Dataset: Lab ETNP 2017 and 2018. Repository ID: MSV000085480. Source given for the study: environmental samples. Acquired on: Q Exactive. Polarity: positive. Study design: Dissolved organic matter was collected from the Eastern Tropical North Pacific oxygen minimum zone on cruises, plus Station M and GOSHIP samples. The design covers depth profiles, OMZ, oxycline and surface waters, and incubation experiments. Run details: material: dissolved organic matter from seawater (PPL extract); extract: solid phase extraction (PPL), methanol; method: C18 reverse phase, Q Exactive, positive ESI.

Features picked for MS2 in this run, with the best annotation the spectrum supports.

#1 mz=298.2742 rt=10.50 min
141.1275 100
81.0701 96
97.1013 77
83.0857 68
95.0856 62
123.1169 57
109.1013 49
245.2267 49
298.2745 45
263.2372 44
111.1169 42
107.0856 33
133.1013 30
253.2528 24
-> Composition C18H36NO2+; not identified further. Likely class: Fatty Acyls.

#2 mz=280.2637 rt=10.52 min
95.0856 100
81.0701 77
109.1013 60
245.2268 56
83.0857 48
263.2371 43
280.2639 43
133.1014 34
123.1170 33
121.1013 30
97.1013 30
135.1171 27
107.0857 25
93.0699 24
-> Composition C18H34NO+; not identified further.

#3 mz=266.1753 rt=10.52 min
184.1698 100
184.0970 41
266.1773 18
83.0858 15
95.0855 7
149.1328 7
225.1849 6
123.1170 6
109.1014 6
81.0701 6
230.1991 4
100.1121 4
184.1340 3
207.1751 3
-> Composition C15H24NO3+; not identified further.

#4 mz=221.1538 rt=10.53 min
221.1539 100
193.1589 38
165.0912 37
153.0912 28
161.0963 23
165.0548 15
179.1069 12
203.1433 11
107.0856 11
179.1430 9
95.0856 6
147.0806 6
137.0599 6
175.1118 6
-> Ion C14H21O2+, likely [M+H]+ of C14H20O2; structure open.

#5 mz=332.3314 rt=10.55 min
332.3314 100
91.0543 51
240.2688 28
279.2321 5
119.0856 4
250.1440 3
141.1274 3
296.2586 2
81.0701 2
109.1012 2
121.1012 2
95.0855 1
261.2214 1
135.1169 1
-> Fragments: 240.2688 C16H34N+, 119.0856 C9H11+, 91.0543 C7H7+. Benzyl-dimethyl-tetradecylammonium, CCCCCCCCCCCCCC[N+](C)(C)Cc1ccccc1 or a close isomer (C23H42N, [M]+). Likely class: Benzene and substituted derivatives.
Candidates for C23H42N [M]+, with the chance of each: Benzyl-dimethyl-tetradecylammonium, CCCCCCCCCCCCCC[N+](C)(C)Cc1ccccc1, p=95%; something else, p=5%

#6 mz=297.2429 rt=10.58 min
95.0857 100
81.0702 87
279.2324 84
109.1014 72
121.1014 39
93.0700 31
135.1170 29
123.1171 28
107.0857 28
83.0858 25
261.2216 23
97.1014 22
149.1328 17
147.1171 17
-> Composition C18H33O3+; not identified further.

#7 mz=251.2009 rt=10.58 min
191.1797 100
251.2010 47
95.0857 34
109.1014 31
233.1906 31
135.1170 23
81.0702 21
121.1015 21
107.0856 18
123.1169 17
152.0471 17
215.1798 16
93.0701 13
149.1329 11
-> Ion C16H27O2+, likely [M+H]+ of C16H26O2; structure open.
Candidates for C16H26O2 [M+H]+, with the chance of each: Sclareolide, CC1(C)CCCC2(C)C1CCC1(C)OC(=O)CC12, p=23%; something else, p=77%

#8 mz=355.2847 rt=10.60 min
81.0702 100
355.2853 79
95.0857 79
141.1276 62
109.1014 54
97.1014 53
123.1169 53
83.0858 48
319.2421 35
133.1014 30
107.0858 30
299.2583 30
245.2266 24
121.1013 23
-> Composition C21H39O4+; not identified further.

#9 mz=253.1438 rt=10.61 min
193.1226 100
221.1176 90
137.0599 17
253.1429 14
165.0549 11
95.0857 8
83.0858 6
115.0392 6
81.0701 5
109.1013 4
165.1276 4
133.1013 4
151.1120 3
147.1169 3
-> Ion C14H21O4+, likely [M+H]+ of C14H20O4; structure open.
Candidates for C14H20O4 [M+H]+, with the chance of each: COC(=O)CCC(=O)C1=C(C)C(=O)CCC1(C)C (in silico), p=9%; COC(=O)C1(C)CC2C(=O)CC1(C)C(=O)C2(C)C, p=7%; something else, p=84%

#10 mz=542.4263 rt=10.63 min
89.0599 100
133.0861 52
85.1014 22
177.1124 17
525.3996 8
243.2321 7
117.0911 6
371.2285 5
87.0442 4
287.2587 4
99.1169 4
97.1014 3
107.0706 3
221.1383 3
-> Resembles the [M+NH4]+ spectrum of Polidocanol (CCCCCCCCCCCCOCCOCCOCCOCCOCCOCCOCCOCCOCCO, m/z 600.4681); the precursor differs by -C3H6O. That gives C27H56O9 ([M+NH4]+). The scaffold is a hypothesis.

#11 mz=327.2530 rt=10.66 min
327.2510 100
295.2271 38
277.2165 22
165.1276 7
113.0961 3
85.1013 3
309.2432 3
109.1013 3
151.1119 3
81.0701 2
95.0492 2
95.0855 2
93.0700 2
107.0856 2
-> No confident match or formula.

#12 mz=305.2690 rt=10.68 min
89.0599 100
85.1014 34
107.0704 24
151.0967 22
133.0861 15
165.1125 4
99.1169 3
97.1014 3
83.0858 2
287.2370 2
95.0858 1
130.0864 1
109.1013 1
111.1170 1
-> Composition C17H37O4+; not identified further.

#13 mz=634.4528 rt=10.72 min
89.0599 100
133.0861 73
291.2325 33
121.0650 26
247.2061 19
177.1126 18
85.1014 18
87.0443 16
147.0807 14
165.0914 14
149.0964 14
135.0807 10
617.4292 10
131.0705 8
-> Fragment formulas: 291.2325 C19H31O2+, 133.0861 C6H13O3+, 121.0650 C8H9O+, 89.0599 C4H9O2+. Neutral formula C33H60O10 ([M+NH4]+); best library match Nonoxynol-9, SMILES CCCCCCCCCc1ccc(OCCOCCOCCOCCOCCOCCOCCOCCOCCO)cc1.

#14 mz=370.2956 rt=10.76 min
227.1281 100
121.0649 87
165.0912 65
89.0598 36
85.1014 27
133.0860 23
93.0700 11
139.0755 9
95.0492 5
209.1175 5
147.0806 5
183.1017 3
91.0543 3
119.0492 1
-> Ion C21H40NO4+, likely [M+NH4]+ of C21H36O4; structure open.
Candidates for C21H36O4 [M+NH4]+, with the chance of each: CCCCCCC(C)(C)c1ccc(OCCOCCOCCO)cc1, p=29%; something else, p=71%

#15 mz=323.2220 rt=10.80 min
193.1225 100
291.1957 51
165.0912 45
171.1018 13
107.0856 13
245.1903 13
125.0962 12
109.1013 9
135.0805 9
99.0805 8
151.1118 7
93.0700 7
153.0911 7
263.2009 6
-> Main product ions: 291.1957 C18H27O3+, 193.1225 C12H17O2+, 165.0912 C10H13O2+. Ion C19H31O4+, likely [M+H]+ of C19H30O4; structure open.

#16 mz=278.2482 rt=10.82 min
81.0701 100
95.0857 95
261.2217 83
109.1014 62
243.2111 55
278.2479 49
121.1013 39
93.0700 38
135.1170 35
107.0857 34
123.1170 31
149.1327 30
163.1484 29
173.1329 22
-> Fragment formulas: 261.2217 C18H29O+, 243.2111 C18H27+, 121.1013 C9H13+, 109.1014 C8H13+, 95.0857 C7H11+, 81.0701 C6H9+. Composition C18H32NO+; not identified further.

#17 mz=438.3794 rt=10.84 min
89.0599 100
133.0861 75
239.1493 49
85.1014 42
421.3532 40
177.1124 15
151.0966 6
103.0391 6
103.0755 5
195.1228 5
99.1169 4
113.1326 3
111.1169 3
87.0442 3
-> Main product ions: 239.1493 C10H23O6+, 85.1014 C6H13+. Ion C23H52NO6+, likely [M+NH4]+ of C23H48O6; structure open.
Candidates for C23H48O6 [M+NH4]+, with the chance of each: 2-[2-[2-[2-(2-tridecoxyethoxy)ethoxy]ethoxy]ethoxy]ethanol, CCCCCCCCCCCCCOCCOCCOCCOCCOCCO, p=30%; something else, p=70%

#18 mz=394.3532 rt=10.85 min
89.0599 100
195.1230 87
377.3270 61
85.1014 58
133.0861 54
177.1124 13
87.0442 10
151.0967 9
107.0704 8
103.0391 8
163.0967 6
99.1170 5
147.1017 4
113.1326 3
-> Ion C21H48NO5+, likely [M+NH4]+ of C21H44O5; structure open. Likely class: Organooxygen compounds.
Candidates for C21H44O5 [M+NH4]+, with the chance of each: 2-[2-[2-(2-tridecoxyethoxy)ethoxy]ethoxy]ethanol, CCCCCCCCCCCCCOCCOCCOCCOCCO, p=39%; 2-[2-[2-[2-(11-methyldodecoxy)ethoxy]ethoxy]ethoxy]ethanol, CC(C)CCCCCCCCCCOCCOCCOCCOCCO, p=11%; CCCCCCCCCC(C)CCOCCOCCOCCOCCO (in silico), p=3%; something else, p=47%

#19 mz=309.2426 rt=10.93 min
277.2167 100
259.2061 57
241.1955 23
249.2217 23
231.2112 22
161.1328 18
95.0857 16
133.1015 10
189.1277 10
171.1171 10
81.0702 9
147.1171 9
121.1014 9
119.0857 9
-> Composition C19H33O3+; not identified further.

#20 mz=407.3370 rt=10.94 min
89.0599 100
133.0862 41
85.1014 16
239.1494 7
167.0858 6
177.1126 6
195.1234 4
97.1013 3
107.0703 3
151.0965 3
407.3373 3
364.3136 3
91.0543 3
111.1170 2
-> Formula C22H46O6, ion [M+H]+. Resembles Laureth-5 (CCCCCCCCCCCCOCCOCCOCCOCCOCCO) but not peak for peak; possibly an isomer. Chain isomers are possible.

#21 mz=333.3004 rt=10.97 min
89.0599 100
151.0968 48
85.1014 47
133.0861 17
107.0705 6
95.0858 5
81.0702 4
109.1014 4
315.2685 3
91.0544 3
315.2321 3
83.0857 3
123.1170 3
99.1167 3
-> Composition C19H41O4+; not identified further. Likely class: Organooxygen compounds.

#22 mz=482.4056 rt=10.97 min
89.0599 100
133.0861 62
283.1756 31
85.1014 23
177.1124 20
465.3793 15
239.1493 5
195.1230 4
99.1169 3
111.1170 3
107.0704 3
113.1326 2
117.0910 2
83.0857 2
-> Assigned ions: 283.1756 C12H27O7+, 85.1014 C6H13+. Ion C25H56NO7+, likely [M+NH4]+ of C25H52O7; structure open.
Candidates for C25H52O7 [M+NH4]+, with the chance of each: CCCCCCCCCCCCCOCCOCCOCCOCCOCCOCCO, p=30%; CC(C)CCCCCCCCCCOCCOCCOCCOCCOCCOCCO, p=9%; something else, p=61%

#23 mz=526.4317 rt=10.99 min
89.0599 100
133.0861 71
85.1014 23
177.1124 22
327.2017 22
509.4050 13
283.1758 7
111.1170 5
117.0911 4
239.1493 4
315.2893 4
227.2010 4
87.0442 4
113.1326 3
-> Ion C27H60NO8+, likely [M+NH4]+ of C27H56O8; structure open.
Candidates for C27H56O8 [M+NH4]+, with the chance of each: CCCCCCCCCCCCCOCCOCCOCCOCCOCCOCCOCCO, p=19%; CCCCCCCCCCCC(C)OCCOCCOCCOCCOCCOCCOCCO (in silico), p=10%; something else, p=71%

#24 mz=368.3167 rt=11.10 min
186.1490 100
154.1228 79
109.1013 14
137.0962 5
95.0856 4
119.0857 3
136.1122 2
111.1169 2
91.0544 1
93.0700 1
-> Assigned ions: 186.1490 C10H20NO2+, 154.1228 C9H16NO+. Ion C22H42NO3+, likely [M+H]+ of C22H41NO3; structure open.

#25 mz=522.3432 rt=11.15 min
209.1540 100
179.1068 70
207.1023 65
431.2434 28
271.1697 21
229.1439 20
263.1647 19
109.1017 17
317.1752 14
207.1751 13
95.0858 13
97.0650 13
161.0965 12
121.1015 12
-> Fragment formulas: 271.1697 C18H23O2+, 209.1540 C13H21O2+, 207.1023 C12H15O3+, 179.1068 C11H15O2+. Composition C29H48NO7+; not identified further.

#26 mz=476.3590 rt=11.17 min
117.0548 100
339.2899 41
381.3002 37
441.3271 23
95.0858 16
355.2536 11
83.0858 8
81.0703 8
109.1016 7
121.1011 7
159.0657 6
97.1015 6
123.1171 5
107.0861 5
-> Assigned ions: 381.3002 C23H41O4+, 339.2899 C21H39O3+, 117.0548 C5H9O3+. Ion C25H50NO7+, likely [M+NH4]+ of C25H46O7; structure open.
Candidates for C25H46O7 [M+NH4]+, with the chance of each: CCCCCCCCCCCCCCCC(CC(=O)OC(CO)COC(C)=O)OC(C)=O, p=9%; something else, p=91%

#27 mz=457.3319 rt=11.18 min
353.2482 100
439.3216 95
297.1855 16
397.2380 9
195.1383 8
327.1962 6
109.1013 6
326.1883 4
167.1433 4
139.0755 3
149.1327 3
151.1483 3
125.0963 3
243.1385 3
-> Main product ions: 439.3216 C29H43O3+, 353.2482 C24H33O2+. Composition C29H45O4+; not identified further.

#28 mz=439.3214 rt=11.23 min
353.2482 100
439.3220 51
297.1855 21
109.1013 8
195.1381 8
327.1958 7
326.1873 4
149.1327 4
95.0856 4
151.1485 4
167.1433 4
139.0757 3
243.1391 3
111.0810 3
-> Composition C29H43O3+; not identified further. May be an in-source fragment of 27.

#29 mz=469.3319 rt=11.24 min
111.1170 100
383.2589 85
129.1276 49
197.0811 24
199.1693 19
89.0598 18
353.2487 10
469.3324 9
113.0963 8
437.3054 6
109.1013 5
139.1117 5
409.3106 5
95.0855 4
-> Composition C30H45O4+; not identified further.

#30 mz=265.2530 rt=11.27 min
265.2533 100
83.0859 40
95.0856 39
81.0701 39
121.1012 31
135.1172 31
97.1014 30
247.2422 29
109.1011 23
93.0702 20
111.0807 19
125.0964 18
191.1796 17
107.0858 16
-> Composition C18H33O+; not identified further.

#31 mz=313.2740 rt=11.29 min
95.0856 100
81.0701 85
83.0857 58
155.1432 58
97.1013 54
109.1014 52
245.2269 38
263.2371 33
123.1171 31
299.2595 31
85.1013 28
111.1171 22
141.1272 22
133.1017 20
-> Composition C19H37O3+; not identified further. Likely class: Fatty Acyls.

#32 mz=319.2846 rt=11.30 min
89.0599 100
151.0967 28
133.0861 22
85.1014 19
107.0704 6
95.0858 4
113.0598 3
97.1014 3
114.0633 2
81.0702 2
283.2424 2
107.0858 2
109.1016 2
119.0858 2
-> [M+H]+ of C18H38O4. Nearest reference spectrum Triethylene Glycol Monododecyl Ether, CCCCCCCCCCCCOCCOCCOCCO; the fit is partial, so an isomer is as likely. Chain, branch and double-bond positions are not determined.

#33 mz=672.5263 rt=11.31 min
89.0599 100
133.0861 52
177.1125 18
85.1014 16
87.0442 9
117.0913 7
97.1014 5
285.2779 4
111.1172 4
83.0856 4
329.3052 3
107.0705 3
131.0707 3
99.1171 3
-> Peaks explained: 133.0861 C6H13O3+, 89.0599 C4H9O2+. Ion C34H74NO11+, likely [M+NH4]+ of C34H70O11; structure open.
Candidates for C34H70O11 [M+NH4]+, with the chance of each: CCCCCCCCCCCCCCOCCOCCOCCOCCOCCOCCOCCOCCOCCOCCO, p=50%; something else, p=50%
